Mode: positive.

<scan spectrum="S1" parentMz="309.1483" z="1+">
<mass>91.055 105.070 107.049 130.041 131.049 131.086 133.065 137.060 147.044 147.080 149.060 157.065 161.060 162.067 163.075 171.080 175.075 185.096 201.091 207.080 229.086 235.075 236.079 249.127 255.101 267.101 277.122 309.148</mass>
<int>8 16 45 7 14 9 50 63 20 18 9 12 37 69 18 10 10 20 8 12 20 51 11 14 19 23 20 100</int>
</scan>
Ion formula C20H21O3+; adduct and structure open. Observed at 272 s.
Fragment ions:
  91.055 C7H7+
  105.070 C8H9+
  107.049 C7H7O+
  130.041 C9H6O+•
  131.049 C9H7O+
  131.086 C10H11+
  133.065 C9H9O+
  137.060 C8H9O2+
  147.044 C9H7O2+
  147.080 C10H11O+
  149.060 C9H9O2+
  157.065 C11H9O+
  161.060 C10H9O2+
  162.067 C10H10O2+•
  163.075 C10H11O2+
  171.080 C12H11O+
  175.075 C11H11O2+
  185.096 C13H13O+
  201.091 C13H13O2+
  207.080 C15H11O+
  229.086 C14H13O3+
  235.075 C16H11O2+
  249.127 C18H17O+
  255.101 C16H15O3+
  267.101 C17H15O3+
  277.122 C19H17O2+
  309.148 C20H21O3+ (precursor)

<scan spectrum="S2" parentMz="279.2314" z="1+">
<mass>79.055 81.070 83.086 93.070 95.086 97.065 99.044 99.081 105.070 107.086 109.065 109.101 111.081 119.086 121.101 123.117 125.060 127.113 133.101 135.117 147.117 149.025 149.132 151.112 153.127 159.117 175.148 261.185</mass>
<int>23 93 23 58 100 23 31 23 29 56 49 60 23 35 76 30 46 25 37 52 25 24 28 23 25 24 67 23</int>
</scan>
Ion formula C18H31O2+; adduct and structure open. Observed at 273 s.
Fragment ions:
  79.055 C6H7+
  81.070 C6H9+
  83.086 C6H11+
  93.070 C7H9+
  95.086 C7H11+
  97.065 C6H9O+
  99.044 C5H7O2+
  99.081 C6H11O+
  105.070 C8H9+
  107.086 C8H11+
  109.065 C7H9O+
  109.101 C8H13+
  111.081 C7H11O+
  119.086 C9H11+
  121.101 C9H13+
  123.117 C9H15+
  125.060 C7H9O2+
  133.101 C10H13+
  135.117 C10H15+
  147.117 C11H15+
  149.132 C11H17+
  151.112 C10H15O+
  153.127 C10H17O+
  175.148 C13H19+

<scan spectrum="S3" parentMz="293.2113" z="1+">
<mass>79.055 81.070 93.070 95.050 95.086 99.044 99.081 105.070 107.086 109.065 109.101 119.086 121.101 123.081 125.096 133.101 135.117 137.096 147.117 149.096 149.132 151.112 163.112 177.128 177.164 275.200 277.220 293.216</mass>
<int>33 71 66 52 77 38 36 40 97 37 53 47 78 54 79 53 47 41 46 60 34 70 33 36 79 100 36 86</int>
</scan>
Not annotated. Observed at 274 s.

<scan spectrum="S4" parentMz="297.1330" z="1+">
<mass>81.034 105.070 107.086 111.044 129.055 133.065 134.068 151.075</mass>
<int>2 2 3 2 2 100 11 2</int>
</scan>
Ion formula C15H21O6+; adduct and structure open. Observed at 279 s.
Fragment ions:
  133.065 C9H9O+

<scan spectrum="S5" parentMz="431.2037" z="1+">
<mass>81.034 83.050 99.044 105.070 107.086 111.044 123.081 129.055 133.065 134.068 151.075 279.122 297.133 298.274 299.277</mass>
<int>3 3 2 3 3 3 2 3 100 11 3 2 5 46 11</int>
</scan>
No confident match or formula. Observed at 280 s.

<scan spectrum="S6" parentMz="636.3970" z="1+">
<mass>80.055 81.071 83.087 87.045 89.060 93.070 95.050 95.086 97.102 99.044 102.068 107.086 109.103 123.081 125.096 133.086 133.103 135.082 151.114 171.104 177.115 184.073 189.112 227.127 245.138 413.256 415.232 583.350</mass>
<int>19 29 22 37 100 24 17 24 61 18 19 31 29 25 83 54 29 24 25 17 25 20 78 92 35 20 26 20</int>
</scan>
Ion formula C31H58NO12+; adduct and structure open. Observed at 281 s.
Fragment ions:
  81.071 C6H9+
  87.045 C4H7O2+
  89.060 C4H9O2+
  93.070 C7H9+
  95.050 C6H7O+
  95.086 C7H11+
  97.102 C7H13+
  99.044 C5H7O2+
  107.086 C8H11+
  133.086 C6H13O3+
  171.104 C12H13N+•
  177.115 C11H15NO+•
  184.073 C9H12O4+•
  189.112 C9H17O4+
  227.127 C12H19O4+
  245.138 C12H21O5+
  415.232 C21H35O8+
  583.350 C31H51O10+

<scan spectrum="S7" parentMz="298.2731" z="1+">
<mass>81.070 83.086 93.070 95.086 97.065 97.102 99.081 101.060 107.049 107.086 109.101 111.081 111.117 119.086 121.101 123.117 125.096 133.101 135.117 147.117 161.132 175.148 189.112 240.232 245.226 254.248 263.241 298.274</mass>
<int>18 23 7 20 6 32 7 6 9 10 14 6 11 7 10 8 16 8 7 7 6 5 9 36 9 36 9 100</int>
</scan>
Ion formula C18H36NO2+; adduct and structure open. Observed at 283 s.
Fragment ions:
  81.070 C6H9+
  83.086 C6H11+
  93.070 C7H9+
  95.086 C7H11+
  97.065 C6H9O+
  97.102 C7H13+
  99.081 C6H11O+
  101.060 C5H9O2+
  107.049 C7H7O+
  107.086 C8H11+
  109.101 C8H13+
  111.081 C7H11O+
  111.117 C8H15+
  119.086 C9H11+
  121.101 C9H13+
  123.117 C9H15+
  133.101 C10H13+
  135.117 C10H15+
  147.117 C11H15+
  161.132 C12H17+
  240.232 C15H30NO+
  245.226 C18H29+
  254.248 C16H32NO+
  298.274 C18H36NO2+ (precursor)

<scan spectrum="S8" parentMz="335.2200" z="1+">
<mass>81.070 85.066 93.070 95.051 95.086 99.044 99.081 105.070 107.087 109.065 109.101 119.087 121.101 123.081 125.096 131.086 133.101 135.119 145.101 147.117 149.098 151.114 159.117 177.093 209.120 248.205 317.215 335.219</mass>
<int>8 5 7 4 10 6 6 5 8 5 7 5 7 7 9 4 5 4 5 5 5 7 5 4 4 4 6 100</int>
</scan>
No annotation. Observed at 288 s.

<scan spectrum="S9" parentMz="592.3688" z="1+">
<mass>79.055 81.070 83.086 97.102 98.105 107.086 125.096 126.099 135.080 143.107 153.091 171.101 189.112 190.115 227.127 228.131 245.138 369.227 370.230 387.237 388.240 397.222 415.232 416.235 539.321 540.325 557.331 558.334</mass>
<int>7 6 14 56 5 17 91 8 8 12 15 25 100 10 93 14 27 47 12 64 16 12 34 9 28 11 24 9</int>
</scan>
C29H54NO11+; most likely C29H50O11 as [M+NH4]+. No structure assigned. Observed at 289 s.
Fragment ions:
  79.055 C6H7+
  81.070 C6H9+
  83.086 C6H11+
  97.102 C7H13+
  107.086 C8H11+
  135.080 C9H11O+
  143.107 C8H15O2+
  153.091 C9H13O2+
  171.101 C9H15O3+
  189.112 C9H17O4+
  227.127 C12H19O4+
  245.138 C12H21O5+
  369.227 C20H33O6+
  387.237 C20H35O7+
  415.232 C21H35O8+
  539.321 C29H47O9+
  557.331 C29H49O10+

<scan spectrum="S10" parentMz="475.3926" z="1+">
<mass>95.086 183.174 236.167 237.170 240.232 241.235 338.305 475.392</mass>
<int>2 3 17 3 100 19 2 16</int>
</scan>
Not annotated. Observed at 290 s.

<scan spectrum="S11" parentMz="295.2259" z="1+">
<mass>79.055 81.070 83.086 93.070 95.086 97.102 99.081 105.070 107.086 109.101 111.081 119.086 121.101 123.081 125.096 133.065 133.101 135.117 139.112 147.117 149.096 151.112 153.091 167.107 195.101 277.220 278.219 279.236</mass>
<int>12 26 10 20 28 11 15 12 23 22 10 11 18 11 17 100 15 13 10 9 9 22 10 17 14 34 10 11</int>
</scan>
C18H31O3+; most likely C18H30O3 as [M+H]+. No structure assigned. Observed at 291 s.
Fragment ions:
  79.055 C6H7+
  81.070 C6H9+
  83.086 C6H11+
  93.070 C7H9+
  95.086 C7H11+
  97.102 C7H13+
  99.081 C6H11O+
  105.070 C8H9+
  107.086 C8H11+
  109.101 C8H13+
  111.081 C7H11O+
  119.086 C9H11+
  121.101 C9H13+
  133.065 C9H9O+
  133.101 C10H13+
  135.117 C10H15+
  139.112 C9H15O+
  147.117 C11H15+
  149.096 C10H13O+
  151.112 C10H15O+
  153.091 C9H13O2+
  167.107 C10H15O2+
  195.101 C11H15O3+

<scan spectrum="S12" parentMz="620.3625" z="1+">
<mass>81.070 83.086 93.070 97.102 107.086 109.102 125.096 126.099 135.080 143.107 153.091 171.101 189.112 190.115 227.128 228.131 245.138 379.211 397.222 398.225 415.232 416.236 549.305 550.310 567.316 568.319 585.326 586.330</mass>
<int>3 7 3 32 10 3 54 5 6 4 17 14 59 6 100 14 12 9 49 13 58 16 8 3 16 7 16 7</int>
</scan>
Best ion formula, uncertain: C30H54NO12+. Observed at 292 s.
Fragment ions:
  83.086 C6H11+
  97.102 C7H13+
  107.086 C8H11+
  135.080 C9H11O+
  153.091 C9H13O2+
  171.101 C9H15O3+
  189.112 C9H17O4+
  227.128 C12H19O4+
  245.138 C12H21O5+
  397.222 C21H33O7+
  415.232 C21H35O8+
  549.305 C30H45O9+
  567.316 C30H47O10+
  585.326 C30H49O11+

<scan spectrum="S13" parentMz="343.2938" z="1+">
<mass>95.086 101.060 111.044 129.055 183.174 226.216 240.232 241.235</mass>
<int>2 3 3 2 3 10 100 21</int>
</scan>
Ion formula C19H39N2O3+; adduct and structure open. Class: Carboxylic acids and derivatives. Observed at 292 s.
Fragment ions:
  226.216 C14H28NO+
  240.232 C15H30NO+

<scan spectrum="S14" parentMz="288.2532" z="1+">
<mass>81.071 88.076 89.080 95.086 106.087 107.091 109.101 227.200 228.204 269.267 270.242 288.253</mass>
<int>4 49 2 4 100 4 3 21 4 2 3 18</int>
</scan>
Neutral formula C16H33NO3 ([M+H]+); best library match Lauryl diethanolamide, SMILES CCCCCCCCCCCC(=O)N(CCO)CCO. Chain, branch and double-bond positions are not determined. Compound class: Fatty Acyls. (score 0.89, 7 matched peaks). Observed at 295 s.
Fragment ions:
  81.071 C6H9+
  88.076 C4H10NO+
  95.086 C7H11+
  106.087 C4H12NO2+
  109.101 C8H13+
  227.200 C14H27O2+
  270.242 C16H32NO2+
  288.253 C16H34NO3+ (precursor)

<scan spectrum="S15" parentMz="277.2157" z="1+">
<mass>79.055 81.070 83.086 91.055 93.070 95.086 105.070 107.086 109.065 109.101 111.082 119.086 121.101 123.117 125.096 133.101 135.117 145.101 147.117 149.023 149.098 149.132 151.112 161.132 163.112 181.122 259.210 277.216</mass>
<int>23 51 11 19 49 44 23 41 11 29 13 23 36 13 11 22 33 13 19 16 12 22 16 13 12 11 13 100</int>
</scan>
Ion formula C18H29O2+; adduct and structure open. Observed at 295 s.
Fragment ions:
  79.055 C6H7+
  81.070 C6H9+
  83.086 C6H11+
  91.055 C7H7+
  93.070 C7H9+
  95.086 C7H11+
  105.070 C8H9+
  107.086 C8H11+
  109.065 C7H9O+
  109.101 C8H13+
  119.086 C9H11+
  121.101 C9H13+
  123.117 C9H15+
  133.101 C10H13+
  135.117 C10H15+
  145.101 C11H13+
  147.117 C11H15+
  149.132 C11H17+
  151.112 C10H15O+
  161.132 C12H17+
  163.112 C11H15O+
  181.122 C11H17O2+
  277.216 C18H29O2+ (precursor)

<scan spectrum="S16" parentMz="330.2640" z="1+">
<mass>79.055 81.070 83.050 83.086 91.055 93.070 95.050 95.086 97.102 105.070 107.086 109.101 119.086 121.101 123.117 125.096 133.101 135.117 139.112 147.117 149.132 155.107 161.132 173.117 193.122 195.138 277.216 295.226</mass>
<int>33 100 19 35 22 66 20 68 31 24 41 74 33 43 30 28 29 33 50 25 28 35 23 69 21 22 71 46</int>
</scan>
C18H36NO4+; most likely C18H32O4 as [M+NH4]+. No structure assigned. Observed at 296 s.
Fragment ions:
  79.055 C6H7+
  81.070 C6H9+
  83.050 C5H7O+
  83.086 C6H11+
  91.055 C7H7+
  93.070 C7H9+
  95.050 C6H7O+
  95.086 C7H11+
  97.102 C7H13+
  105.070 C8H9+
  107.086 C8H11+
  109.101 C8H13+
  119.086 C9H11+
  121.101 C9H13+
  123.117 C9H15+
  133.101 C10H13+
  135.117 C10H15+
  139.112 C9H15O+
  147.117 C11H15+
  149.132 C11H17+
  155.107 C9H15O2+
  161.132 C12H17+
  173.117 C9H17O3+
  277.216 C18H29O2+
  295.226 C18H31O3+

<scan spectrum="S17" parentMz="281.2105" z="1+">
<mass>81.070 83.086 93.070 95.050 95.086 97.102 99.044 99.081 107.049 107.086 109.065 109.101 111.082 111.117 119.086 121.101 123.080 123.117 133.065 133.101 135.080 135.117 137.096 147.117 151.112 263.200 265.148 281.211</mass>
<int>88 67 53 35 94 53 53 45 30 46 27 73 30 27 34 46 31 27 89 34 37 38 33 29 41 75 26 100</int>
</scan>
Ion formula C17H29O3+; adduct and structure open. Observed at 300 s.
Fragment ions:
  81.070 C6H9+
  83.086 C6H11+
  93.070 C7H9+
  95.050 C6H7O+
  95.086 C7H11+
  97.102 C7H13+
  99.044 C5H7O2+
  99.081 C6H11O+
  107.049 C7H7O+
  107.086 C8H11+
  109.065 C7H9O+
  109.101 C8H13+
  111.117 C8H15+
  119.086 C9H11+
  121.101 C9H13+
  123.117 C9H15+
  133.065 C9H9O+
  133.101 C10H13+
  135.080 C9H11O+
  135.117 C10H15+
  137.096 C9H13O+
  147.117 C11H15+
  151.112 C10H15O+
  263.200 C17H27O2+
  281.211 C17H29O3+ (precursor)

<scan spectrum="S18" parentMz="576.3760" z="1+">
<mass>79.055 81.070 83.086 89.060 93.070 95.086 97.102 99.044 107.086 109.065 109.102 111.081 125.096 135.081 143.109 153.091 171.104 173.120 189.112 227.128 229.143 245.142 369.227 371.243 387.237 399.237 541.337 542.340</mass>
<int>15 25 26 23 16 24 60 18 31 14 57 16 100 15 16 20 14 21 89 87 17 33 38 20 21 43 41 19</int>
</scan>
Ion formula C29H54NO10+; adduct and structure open. Observed at 301 s.
Fragment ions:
  79.055 C6H7+
  81.070 C6H9+
  83.086 C6H11+
  89.060 C4H9O2+
  93.070 C7H9+
  95.086 C7H11+
  97.102 C7H13+
  99.044 C5H7O2+
  107.086 C8H11+
  109.065 C7H9O+
  109.102 C8H13+
  111.081 C7H11O+
  135.081 C9H11O+
  153.091 C9H13O2+
  171.104 C12H13N+•
  173.120 C12H15N+•
  189.112 C9H17O4+
  227.128 C12H19O4+
  229.143 C12H21O4+
  245.142 C15H19NO2+•
  369.227 C20H33O6+
  371.243 C20H35O6+
  387.237 C20H35O7+
  399.237 C21H35O7+
  541.337 C29H49O9+

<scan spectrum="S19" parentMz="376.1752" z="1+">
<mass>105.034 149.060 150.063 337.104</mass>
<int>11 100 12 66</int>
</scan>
Best structure, with high confidence: Triethylene glycol dibenzoate, O=C(OCCOCCOCCOC(=O)c1ccccc1)c1ccccc1 (C20H22O6, [M+NH4]+). Class: Benzene and substituted derivatives. Observed at 304 s.
Chance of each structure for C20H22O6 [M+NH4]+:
  Triethylene glycol dibenzoate, O=C(OCCOCCOCCOC(=O)c1ccccc1)c1ccccc1: 0.90
  something else: 0.10
Fragment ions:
  105.034 C7H5O+ benzoyl
  149.060 C9H9O2+ (piece *CCOC(=O)c1ccccc1)

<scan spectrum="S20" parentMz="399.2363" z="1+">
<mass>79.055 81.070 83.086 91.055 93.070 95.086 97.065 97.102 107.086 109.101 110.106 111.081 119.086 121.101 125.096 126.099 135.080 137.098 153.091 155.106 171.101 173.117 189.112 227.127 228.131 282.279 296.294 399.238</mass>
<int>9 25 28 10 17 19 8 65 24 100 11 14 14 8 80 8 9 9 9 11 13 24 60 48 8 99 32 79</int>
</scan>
Ion formula C21H35O7+; adduct and structure open. Possibly formed in the source. Observed at 306 s.
Fragment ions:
  79.055 C6H7+
  81.070 C6H9+
  83.086 C6H11+
  91.055 C7H7+
  93.070 C7H9+
  95.086 C7H11+
  97.065 C6H9O+
  97.102 C7H13+
  107.086 C8H11+
  109.101 C8H13+
  111.081 C7H11O+
  119.086 C9H11+
  121.101 C9H13+
  135.080 C9H11O+
  153.091 C9H13O2+
  155.106 C9H15O2+
  171.101 C9H15O3+
  173.117 C9H17O3+
  189.112 C9H17O4+
  227.127 C12H19O4+
  399.238 C21H35O7+ (precursor)

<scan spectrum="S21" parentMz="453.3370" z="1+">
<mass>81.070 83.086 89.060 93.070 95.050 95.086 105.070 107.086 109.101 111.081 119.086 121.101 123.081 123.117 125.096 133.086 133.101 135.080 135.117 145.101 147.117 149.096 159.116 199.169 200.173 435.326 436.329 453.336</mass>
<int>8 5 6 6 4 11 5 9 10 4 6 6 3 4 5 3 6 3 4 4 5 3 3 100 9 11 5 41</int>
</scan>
Ion formula C30H45O3+; adduct and structure open. Observed at 308 s.
Fragment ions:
  81.070 C6H9+
  83.086 C6H11+
  93.070 C7H9+
  95.086 C7H11+
  105.070 C8H9+
  107.086 C8H11+
  109.101 C8H13+
  111.081 C7H11O+
  119.086 C9H11+
  121.101 C9H13+
  123.117 C9H15+
  133.101 C10H13+
  145.101 C11H13+
  147.117 C11H15+
  199.169 C12H23O2+
  435.326 C30H43O2+
  453.336 C30H45O3+ (precursor)

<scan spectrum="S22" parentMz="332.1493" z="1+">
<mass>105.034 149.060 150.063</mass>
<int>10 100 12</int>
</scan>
Best structure, with high confidence: Diethylene glycol dibenzoate, O=C(OCCOCCOC(=O)c1ccccc1)c1ccccc1 (C18H18O5, [M+NH4]+). Class: Benzene and substituted derivatives. Observed at 309 s.
Chance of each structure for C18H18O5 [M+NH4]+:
  Diethylene glycol dibenzoate, O=C(OCCOCCOC(=O)c1ccccc1)c1ccccc1: 0.97
  something else: 0.03
Fragment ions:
  105.034 C7H5O+ benzoyl
  149.060 C9H9O2+ (piece *CCOC(=O)c1ccccc1)

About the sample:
Listed for the study as a whole: Homo sapiens, environmental samples
Mass spectrometer: Orbitrap (Q-Exactive)
Preparation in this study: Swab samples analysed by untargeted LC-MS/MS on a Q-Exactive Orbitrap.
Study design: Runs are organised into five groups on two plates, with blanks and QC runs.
Material: swab
